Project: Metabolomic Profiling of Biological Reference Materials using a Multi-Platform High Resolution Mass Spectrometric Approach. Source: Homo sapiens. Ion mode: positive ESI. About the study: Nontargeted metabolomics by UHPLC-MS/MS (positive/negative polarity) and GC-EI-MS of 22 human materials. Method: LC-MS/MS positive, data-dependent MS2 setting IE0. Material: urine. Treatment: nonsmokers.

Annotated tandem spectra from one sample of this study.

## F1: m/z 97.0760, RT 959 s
{97.0761, 100}(precursor) {88.9845, 6} {84.9651, 5}
{80.0493, 7}(C5H6N+ (NH3 lost)) {75.0530, 5} {70.0654, 11}(C4H8N+ (HCN lost))
{69.0448, 6}(C3H5N2+ (C2H4 lost)) {63.9648, 5} {56.0499, 17}(C3H6N+ (C2H3N lost))
Call: Ion formula C5H9N2+; adduct and structure open. Confidence 1.00.

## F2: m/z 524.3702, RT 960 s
{524.3716, 36}(precursor) {506.3590, 12}(C26H53NO6P+ (H2O lost)) {395.8655, 2}
{341.3043, 4} {315.2515, 2} {184.0733, 100}(C5H15NO4P+)
{150.1351, 2} {121.9913, 2} {104.1069, 74}(C5H14NO+)
{86.0963, 5}(C5H12N+) {85.0194, 1} {60.0810, 2}
Call: Level 3: LPC 18:0 | C26H54NO7P | [M+H]+.

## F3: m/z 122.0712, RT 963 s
{122.0713, 100}(precursor) {107.0478, 2}(C5H5N3+•) {105.0449, 5}(C6H5N2+ (NH3 lost))
{95.0604, 15}(C5H7N2+ (HCN lost)) {92.1190, 2} {82.0525, 7}
{81.0448, 12}(C4H5N2+ (C2H3N lost)) {79.0542, 3} {70.0654, 2}
{68.0496, 4}(C4H6N+ (C2H2N2 lost)) {57.0576, 2} {54.0341, 7}(C3H4N+ (C3H4N2 lost))
Call: Ion formula C6H8N3+; adduct and structure open. Confidence 1.00.

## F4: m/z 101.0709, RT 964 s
{101.0713, 5}(precursor) {84.0808, 5} {81.9226, 3}
{69.8874, 3} {60.0446, 100}(C2H6NO+ (C2H3N lost)) {59.9305, 5}
{59.0606, 37}(C2H7N2+ (C2H2O lost)) {58.0653, 4} {56.0498, 7}(C3H6N+ (CH3NO lost))
Call: Ion formula C4H9N2O+; adduct and structure open. Confidence 1.00.

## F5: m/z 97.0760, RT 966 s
{97.0760, 100}(precursor) {82.0528, 4} {80.0495, 10}(C5H6N+ (NH3 lost))
{70.0652, 20}(C4H8N+ (HCN lost)) {59.9630, 4} {56.0498, 20}(C3H6N+ (C2H3N lost))
Call: Ion formula C5H9N2+; adduct and structure open. Confidence 1.00.

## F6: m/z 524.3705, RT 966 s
{524.3708, 38}(precursor) {506.3600, 13}(C26H53NO6P+ (H2O lost)) {447.2826, 3}
{380.2209, 2} {348.0931, 3} {341.3024, 4}
{336.9387, 3} {258.1101, 3} {184.0734, 100}(C5H15NO4P+)
{148.0356, 2} {104.1069, 83}(C5H14NO+) {92.0774, 4}
{86.0964, 8}(C5H12N+) {78.9606, 2} {61.0095, 2}
Call: Level 3: LPC 18:0 | C26H54NO7P | [M+H]+. Branching and the place of the chain on the backbone are not determined.

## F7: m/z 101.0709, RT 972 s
{101.0711, 5}(precursor) {98.0071, 3} {92.0404, 3}
{83.9458, 3} {60.0447, 100}(C2H6NO+ (C2H3N lost)) {59.9305, 3}
{59.0607, 33}(C2H7N2+ (C2H2O lost)) {58.0656, 3} {56.0498, 3}
{50.9999, 2}
Call: Ion formula C4H9N2O+; adduct and structure open. Confidence 1.00.

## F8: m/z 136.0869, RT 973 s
{136.0868, 100}(precursor) {109.0761, 26}(C6H9N2+ (HCN lost)) {96.0683, 14}
{95.0605, 16}(C5H7N2+ (C2H3N lost)) {68.0496, 8}(C4H6N+ (C3H4N2 lost))
Call: Ion formula C7H10N3+; adduct and structure open. Confidence 1.00.

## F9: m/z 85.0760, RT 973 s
{85.0760, 100}(precursor) {68.0497, 21}(C4H6N+ (NH3 lost)) {58.0655, 14}(C3H8N+ (HCN lost))
{57.0451, 5}(C2H5N2+ (C2H4 lost)) {56.0498, 3}(C3H6N+ (CH3N lost)) {51.0134, 3}
Call: C4H9N2+; most likely C4H8N2 as [M+H]+. No structure assigned. Confidence 0.70.
Candidates for C4H8N2 [M+H]+, with the chance of each: 4-aminobutanenitrile, N#CCCCN (0.11) | 2-methylpropane-1,3-diimine, CC(C=N)C=N (0.04) | none of these (0.85)

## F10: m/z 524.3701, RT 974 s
{524.3702, 37}(precursor) {506.3605, 18}(C26H53NO6P+ (H2O lost)) {470.8817, 3}
{315.1029, 3} {258.1098, 2} {184.0733, 100}(C5H15NO4P+)
{104.1070, 81}(C5H14NO+) {86.0964, 7}(C5H12N+) {71.9917, 2}
Call: [M+H]+ of LPC 18:0, C26H54NO7P (rule-based lipid annotation).

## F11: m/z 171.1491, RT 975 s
{171.1492, 100}(precursor) {130.9389, 2} {89.0709, 55}(C3H9N2O+ (C6H10 lost))
{83.0854, 8}(C6H11+ (C3H8N2O lost)) {83.0674, 2} {72.0445, 23}(C3H6NO+ (C6H13N lost))
{55.0548, 2}
Call: C9H19N2O+; most likely C9H18N2O as [M+H]+. No structure assigned. Confidence 0.90.
Candidates for C9H18N2O [M+H]+, with the chance of each: 3-Cyclohexyl-1,1-dimethylurea, CN(C)C(=O)NC1CCCCC1 (0.28) | none of these (0.72)

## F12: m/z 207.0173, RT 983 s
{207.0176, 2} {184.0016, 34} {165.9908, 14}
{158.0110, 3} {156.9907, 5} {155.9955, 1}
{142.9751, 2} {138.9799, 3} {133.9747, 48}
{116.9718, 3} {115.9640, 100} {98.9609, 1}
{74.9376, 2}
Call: Not annotated.

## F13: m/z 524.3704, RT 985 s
{524.3715, 44}(precursor) {506.3610, 14}(C26H53NO6P+ (H2O lost)) {341.3021, 4}
{258.1102, 3} {184.0733, 100}(C5H15NO4P+) {109.9785, 3}
{104.1069, 80}(C5H14NO+) {86.0963, 10}(C5H12N+)
Call: Level 3: LPC 18:0 | C26H54NO7P | [M+H]+.

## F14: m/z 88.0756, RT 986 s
{88.0757, 100}(precursor) {73.8942, 3} {72.9980, 11}
{70.0652, 31}(C4H8N+ (H2O lost)) {60.0811, 7}(C3H10N+ (CO lost)) {56.0497, 5}(C3H6N+ (CH4O lost))
Call: C4H10NO+; most likely C4H9NO as [M+H]+. No structure assigned. Confidence 0.98.
Candidates for C4H9NO [M+H]+, with the chance of each: 2-(1-Aziridinyl)ethanol, OCCN1CC1 (0.33) | 1-(methylamino)prop-2-en-1-ol, C=CC(O)NC (0.11) | 2-ethylaziridin-2-ol, CCC1(O)CN1 (0.07) | none of these (0.49)

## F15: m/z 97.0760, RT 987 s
{97.0760, 100}(precursor) {93.0623, 1} {82.0527, 5}
{80.0495, 8}(C5H6N+ (NH3 lost)) {70.0652, 18}(C4H8N+ (HCN lost)) {69.0449, 1}(C3H5N2+ (C2H4 lost))
{68.0496, 2}(C4H6N+ (CH3N lost)) {57.0576, 2} {56.0498, 23}(C3H6N+ (C2H3N lost))
{54.0342, 1}(C3H4N+ (C2H5N lost))
Call: Ion formula C5H9N2+; adduct and structure open. Confidence 1.00.

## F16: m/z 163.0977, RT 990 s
{163.0977, 100}(precursor) {146.0719, 5}(C8H8N3+ (NH3 lost)) {136.0871, 13}(C7H10N3+ (HCN lost))
{123.0788, 6}(C6H9N3+•) {122.0713, 45}(C6H8N3+ (C2H3N lost)) {112.9666, 4}
{81.0447, 34}(C4H5N2+ (C4H6N2 lost)) {54.0342, 33}(C3H4N+ (C5H7N3 lost))
Call: Ion formula C8H11N4+; adduct and structure open. Confidence 1.00.

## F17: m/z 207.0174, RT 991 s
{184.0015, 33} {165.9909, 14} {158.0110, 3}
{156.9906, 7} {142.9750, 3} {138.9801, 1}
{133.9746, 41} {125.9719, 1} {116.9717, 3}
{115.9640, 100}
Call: Unassigned.

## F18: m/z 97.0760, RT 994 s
{97.0760, 100}(precursor) {85.9927, 1} {82.0525, 6}
{80.0496, 8}(C5H6N+ (NH3 lost)) {70.0652, 21}(C4H8N+ (HCN lost)) {68.0495, 2}(C4H6N+ (CH3N lost))
{57.0576, 3} {56.0498, 20}(C3H6N+ (C2H3N lost)) {54.0342, 2}(C3H4N+ (C2H5N lost))
{53.9143, 1}
Call: Ion formula C5H9N2+; adduct and structure open. Confidence 1.00.

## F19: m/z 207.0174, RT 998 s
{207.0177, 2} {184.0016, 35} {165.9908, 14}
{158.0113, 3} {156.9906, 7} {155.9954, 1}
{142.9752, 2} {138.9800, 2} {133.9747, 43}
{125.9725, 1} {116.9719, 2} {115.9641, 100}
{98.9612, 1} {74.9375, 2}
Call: No confident match or formula.

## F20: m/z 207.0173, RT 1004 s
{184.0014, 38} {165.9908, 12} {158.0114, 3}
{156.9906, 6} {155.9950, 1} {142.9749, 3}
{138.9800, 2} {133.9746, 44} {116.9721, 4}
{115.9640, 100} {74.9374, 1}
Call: Not annotated.
